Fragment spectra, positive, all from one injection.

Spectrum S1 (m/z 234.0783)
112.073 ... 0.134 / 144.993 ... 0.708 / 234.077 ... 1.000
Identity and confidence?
Likely formula C7H17NO4S ([M+Na]+, ion C7H17NNaO4S+). Eluted at 1070 s.
Peak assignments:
112.073 C4H11NNaO+ (C3H6O3S lost)
144.993 C3H6NaO3S+ (C4H11NO lost)
234.077 C7H17NNaO4S+ (precursor)
Candidates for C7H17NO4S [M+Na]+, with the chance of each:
C[N+](C)(CCO)CCCS(=O)(=O)[O-] (50%)
none of these (50%)

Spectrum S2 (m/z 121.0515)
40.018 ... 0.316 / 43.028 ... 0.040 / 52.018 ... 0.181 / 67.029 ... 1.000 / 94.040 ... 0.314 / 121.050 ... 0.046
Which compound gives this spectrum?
[M+H]+, C5H4N4, c1ncc2nc[nH]c2n1, Purine [level 2]. Eluted at 1081 s.
Peak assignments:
40.018 C2H2N+ (C3H3N3 lost)
52.018 C3H2N+ (C2H3N3 lost)
67.029 C3H3N2+ (C2H2N2 lost)
94.040 C4H4N3+ (HCN lost)
121.050 C5H5N4+ (precursor)

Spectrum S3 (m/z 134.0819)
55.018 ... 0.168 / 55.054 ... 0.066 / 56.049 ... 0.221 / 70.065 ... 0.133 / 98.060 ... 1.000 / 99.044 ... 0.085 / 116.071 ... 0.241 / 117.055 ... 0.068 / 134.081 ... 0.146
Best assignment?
Likely formula C5H11NO3 ([M+H]+, ion C5H12NO3+). Class: Carboxylic acids and derivatives. Eluted at 1102 s.
Peak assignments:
55.018 C3H3O+ (C2H9NO2 lost)
55.054 C4H7+ (CH5NO3 lost)
56.049 C3H6N+ (C2H6O3 lost)
70.065 C4H8N+ (CH2O2 + H2O lost)
98.060 C5H8NO+ (2 H2O lost)
99.044 C5H7O2+ (H2O + NH3 lost)
116.071 C5H10NO2+ (H2O lost)
117.055 C5H9O3+ (NH3 lost)
134.081 C5H12NO3+ (precursor)
Candidates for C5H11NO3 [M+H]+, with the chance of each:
5-amino-4-hydroxypentanoic acid, NCC(O)CCC(=O)O (9%)
4-amino-5-hydroxypentanoic acid, NC(CO)CCC(=O)O (5%)
none of these (86%)

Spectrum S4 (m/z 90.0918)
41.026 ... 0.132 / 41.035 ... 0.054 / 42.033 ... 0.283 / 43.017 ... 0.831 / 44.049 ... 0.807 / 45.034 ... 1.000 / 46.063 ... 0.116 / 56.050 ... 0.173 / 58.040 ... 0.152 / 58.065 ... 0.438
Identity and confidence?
Likely formula C4H11NO ([M+H]+, ion C4H12NO+). Class: Organonitrogen compounds. Eluted at 1120 s.
Peak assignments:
42.033 C2H4N+ (C2H8O lost)
43.017 C2H3O+ (C2H9N lost)
44.049 C2H6N+ (C2H6O lost)
45.034 C2H5O+ (C2H7N lost)
56.050 C3H6N+ (CH6O lost)
58.065 C3H8N+ (CH4O lost)
Candidates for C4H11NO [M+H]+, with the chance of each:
Dimethylethanolamine, CN(C)CCO (36%)
none of these (64%)

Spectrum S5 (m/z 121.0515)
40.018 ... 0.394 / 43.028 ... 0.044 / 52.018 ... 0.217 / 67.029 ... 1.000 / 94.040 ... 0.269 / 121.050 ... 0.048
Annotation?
Neutral formula C5H4N4 ([M+H]+); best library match Purine, SMILES c1ncc2nc[nH]c2n1. Class: Organoheterocyclic compounds / Imidazopyrimidines. Eluted at 1078 s.
Peak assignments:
40.018 C2H2N+ (C3H3N3 lost)
52.018 C3H2N+ (C2H3N3 lost)
67.029 C3H3N2+ (C2H2N2 lost)
94.040 C4H4N3+ (HCN lost)
121.050 C5H5N4+ (precursor)

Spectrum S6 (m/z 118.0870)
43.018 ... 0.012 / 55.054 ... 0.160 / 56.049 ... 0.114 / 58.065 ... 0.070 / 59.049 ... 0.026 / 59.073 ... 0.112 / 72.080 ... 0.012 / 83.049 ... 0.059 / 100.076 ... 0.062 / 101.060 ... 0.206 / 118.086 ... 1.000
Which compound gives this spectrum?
Level 3: C5H11NO2 | [M+H]+ | 5-aminopentanoate or isomer | NCCCCC(=O)O The isomer 3-Amino-2,2-dimethylpropanoic acid (CC(C)(CN)C(=O)O) fits about as well. (Organic acids and derivatives / Carboxylic acids and derivatives). Eluted at 1095 s.
Peak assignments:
55.054 C4H7+ (CH5NO2 lost)
56.049 C3H6N+ (C2H6O2 lost)
58.065 C3H8N+ (C2H4O2 lost)
59.049 C3H7O+ (C2H5NO lost)
83.049 C5H7O+ (H2O + NH3 lost)
100.076 C5H10NO+ (H2O lost)
101.060 C5H9O2+ (NH3 lost)
118.086 C5H12NO2+ (precursor)

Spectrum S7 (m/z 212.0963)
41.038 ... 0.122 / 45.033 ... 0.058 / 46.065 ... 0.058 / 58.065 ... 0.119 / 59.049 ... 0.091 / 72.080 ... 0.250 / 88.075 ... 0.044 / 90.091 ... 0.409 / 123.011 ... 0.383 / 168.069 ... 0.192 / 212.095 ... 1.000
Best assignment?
Composition C7H18NO4S+; not identified further. Class: Organic sulfonic acids and derivatives. Eluted at 1094 s.
Peak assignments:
41.038 C3H5+ (C4H13NO4S lost)
45.033 C2H5O+ (C5H13NO3S lost)
46.065 C2H8N+ (C5H10O4S lost)
58.065 C3H8N+ (C4H10O4S lost)
59.049 C3H7O+ (C4H11NO3S lost)
72.080 C4H10N+ (C3H8O4S lost)
88.075 C4H10NO+ (C3H8O3S lost)
90.091 C4H12NO+ (C3H6O3S lost)
123.011 C3H7O3S+ (C4H11NO lost)
168.069 C5H14NO3S+ (C2H4O lost)
212.095 C7H18NO4S+ (precursor)

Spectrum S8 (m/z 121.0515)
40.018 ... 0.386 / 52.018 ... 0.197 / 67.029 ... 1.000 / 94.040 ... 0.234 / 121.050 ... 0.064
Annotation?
Neutral formula C5H4N4 ([M+H]+); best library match Purine, SMILES c1ncc2nc[nH]c2n1. Eluted at 1108 s.
Peak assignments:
40.018 C2H2N+ (C3H3N3 lost)
52.018 C3H2N+ (C2H3N3 lost)
67.029 C3H3N2+ (C2H2N2 lost)
94.040 C4H4N3+ (HCN lost)
121.050 C5H5N4+ (precursor)

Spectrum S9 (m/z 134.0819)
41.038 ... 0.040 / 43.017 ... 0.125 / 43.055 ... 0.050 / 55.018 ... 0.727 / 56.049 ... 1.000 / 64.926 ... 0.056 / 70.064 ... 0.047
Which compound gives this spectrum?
Composition C5H12NO3+; not identified further. Eluted at 1103 s.
Peak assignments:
41.038 C3H5+ (C2H7NO3 lost)
43.017 C2H3O+ (C3H9NO2 lost)
43.055 C3H7+ (C2H5NO3 lost)
55.018 C3H3O+ (C2H9NO2 lost)
56.049 C3H6N+ (C2H6O3 lost)

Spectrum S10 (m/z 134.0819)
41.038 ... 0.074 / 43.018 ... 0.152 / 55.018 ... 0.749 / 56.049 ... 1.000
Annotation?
Composition C5H12NO3+; not identified further. Class: Carboxylic acids and derivatives. Eluted at 1106 s.
Peak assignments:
41.038 C3H5+ (C2H7NO3 lost)
43.018 C2H3O+ (C3H9NO2 lost)
55.018 C3H3O+ (C2H9NO2 lost)
56.049 C3H6N+ (C2H6O3 lost)

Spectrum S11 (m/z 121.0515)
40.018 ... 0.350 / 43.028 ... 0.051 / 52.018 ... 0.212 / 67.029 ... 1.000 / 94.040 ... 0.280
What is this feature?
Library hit: Purine; C5H4N4; [M+H]+; c1ncc2nc[nH]c2n1. Belongs to Organoheterocyclic compounds > Imidazopyrimidines. Eluted at 1112 s.
Peak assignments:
40.018 C2H2N+ (C3H3N3 lost)
52.018 C3H2N+ (C2H3N3 lost)
67.029 C3H3N2+ (C2H2N2 lost)
94.040 C4H4N3+ (HCN lost)

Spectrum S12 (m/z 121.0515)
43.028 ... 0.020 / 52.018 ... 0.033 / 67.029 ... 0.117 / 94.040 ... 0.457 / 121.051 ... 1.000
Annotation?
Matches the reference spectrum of Purine. Formula C5H4N4, ion [M+H]+, structure c1ncc2nc[nH]c2n1. Belongs to Organoheterocyclic compounds / Imidazopyrimidines. Eluted at 1081 s.
Peak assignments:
52.018 C3H2N+ (C2H3N3 lost)
67.029 C3H3N2+ (C2H2N2 lost)
94.040 C4H4N3+ (HCN lost)
121.051 C5H5N4+ (precursor)

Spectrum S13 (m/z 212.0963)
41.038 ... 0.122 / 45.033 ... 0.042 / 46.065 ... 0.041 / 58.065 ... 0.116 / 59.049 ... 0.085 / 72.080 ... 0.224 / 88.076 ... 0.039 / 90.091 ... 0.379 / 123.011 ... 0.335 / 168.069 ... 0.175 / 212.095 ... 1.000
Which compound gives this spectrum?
Composition C7H18NO4S+; not identified further. Eluted at 1066 s.
Peak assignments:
41.038 C3H5+ (C4H13NO4S lost)
45.033 C2H5O+ (C5H13NO3S lost)
46.065 C2H8N+ (C5H10O4S lost)
58.065 C3H8N+ (C4H10O4S lost)
59.049 C3H7O+ (C4H11NO3S lost)
72.080 C4H10N+ (C3H8O4S lost)
88.076 C4H10NO+ (C3H8O3S lost)
90.091 C4H12NO+ (C3H6O3S lost)
123.011 C3H7O3S+ (C4H11NO lost)
168.069 C5H14NO3S+ (C2H4O lost)
212.095 C7H18NO4S+ (precursor)

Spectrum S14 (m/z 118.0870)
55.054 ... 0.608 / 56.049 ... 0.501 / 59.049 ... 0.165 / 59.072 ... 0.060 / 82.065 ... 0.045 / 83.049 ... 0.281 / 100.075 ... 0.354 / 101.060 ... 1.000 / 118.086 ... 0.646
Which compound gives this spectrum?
Tentative: 5-aminopentanoate (C5H11NO2, [M+H]+), OC(=O)CCCCN, or a close isomer. The isomer 3-Amino-2,2-dimethylpropanoic acid (CC(C)(CN)C(=O)O) fits about as well. (Carboxylic acids and derivatives). Eluted at 1067 s.
Peak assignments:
55.054 C4H7+ (CH5NO2 lost)
56.049 C3H6N+ (C2H6O2 lost)
59.049 C3H7O+ (C2H5NO lost)
82.065 C5H8N+ (2 H2O lost)
83.049 C5H7O+ (H2O + NH3 lost)
100.075 C5H10NO+ (H2O lost)
101.060 C5H9O2+ (NH3 lost)
118.086 C5H12NO2+ (precursor)

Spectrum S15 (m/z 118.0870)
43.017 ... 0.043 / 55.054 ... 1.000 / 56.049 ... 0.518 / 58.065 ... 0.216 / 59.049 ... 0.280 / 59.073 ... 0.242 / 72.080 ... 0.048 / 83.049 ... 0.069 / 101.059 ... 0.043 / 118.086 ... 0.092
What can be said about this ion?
Tentative: 5-aminopentanoate (C5H11NO2, [M+H]+), C(CCCN)C(=O)O, or a close isomer. Belongs to Carboxylic acids and derivatives. Eluted at 1067 s.
Peak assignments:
43.017 C2H3O+ (C3H9NO lost)
55.054 C4H7+ (CH5NO2 lost)
56.049 C3H6N+ (C2H6O2 lost)
59.049 C3H7O+ (C2H5NO lost)
72.080 C4H10N+ (CH2O2 lost)
83.049 C5H7O+ (H2O + NH3 lost)
101.059 C5H9O2+ (NH3 lost)
118.086 C5H12NO2+ (precursor)

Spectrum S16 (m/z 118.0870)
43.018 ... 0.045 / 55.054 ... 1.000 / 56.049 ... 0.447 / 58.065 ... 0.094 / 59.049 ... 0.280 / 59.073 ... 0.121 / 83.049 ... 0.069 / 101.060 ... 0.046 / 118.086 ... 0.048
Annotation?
Tentative: 5-aminopentanoate (C5H11NO2, [M+H]+), NCCCCC(=O)O, or a close isomer. Eluted at 1064 s.
Peak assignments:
43.018 C2H3O+ (C3H9NO lost)
55.054 C4H7+ (CH5NO2 lost)
56.049 C3H6N+ (C2H6O2 lost)
59.049 C3H7O+ (C2H5NO lost)
83.049 C5H7O+ (H2O + NH3 lost)
101.060 C5H9O2+ (NH3 lost)
118.086 C5H12NO2+ (precursor)

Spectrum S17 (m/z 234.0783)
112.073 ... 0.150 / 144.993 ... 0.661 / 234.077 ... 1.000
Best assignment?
Likely formula C7H17NO4S ([M+Na]+, ion C7H17NNaO4S+). Class: Organic sulfonic acids and derivatives. Eluted at 1068 s.
Peak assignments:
112.073 C4H11NNaO+ (C3H6O3S lost)
144.993 C3H6NaO3S+ (C4H11NO lost)
234.077 C7H17NNaO4S+ (precursor)
Candidates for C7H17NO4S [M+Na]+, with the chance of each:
C[N+](C)(CCO)CCCS(=O)(=O)[O-] (50%)
none of these (50%)

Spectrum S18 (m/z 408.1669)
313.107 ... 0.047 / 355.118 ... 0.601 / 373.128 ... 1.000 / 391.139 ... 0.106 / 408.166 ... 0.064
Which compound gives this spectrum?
Composition C20H26NO8+; not identified further. Eluted at 1087 s.
Peak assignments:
313.107 C18H17O5+ (C2H9NO3 lost)
355.118 C20H19O6+ (2 H2O + NH3 lost)
373.128 C20H21O7+ (H2O + NH3 lost)
391.139 C20H23O8+ (NH3 lost)
408.166 C20H26NO8+ (precursor)

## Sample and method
Sample origin: Mus musculus
Instrument: Agilent 6545 series quadrupole
Preparation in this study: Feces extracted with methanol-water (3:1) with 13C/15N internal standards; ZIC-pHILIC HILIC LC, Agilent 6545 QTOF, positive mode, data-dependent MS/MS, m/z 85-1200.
Material: feces
Time: day 14
Mouse group: A
Strain: C57BL/6
Study: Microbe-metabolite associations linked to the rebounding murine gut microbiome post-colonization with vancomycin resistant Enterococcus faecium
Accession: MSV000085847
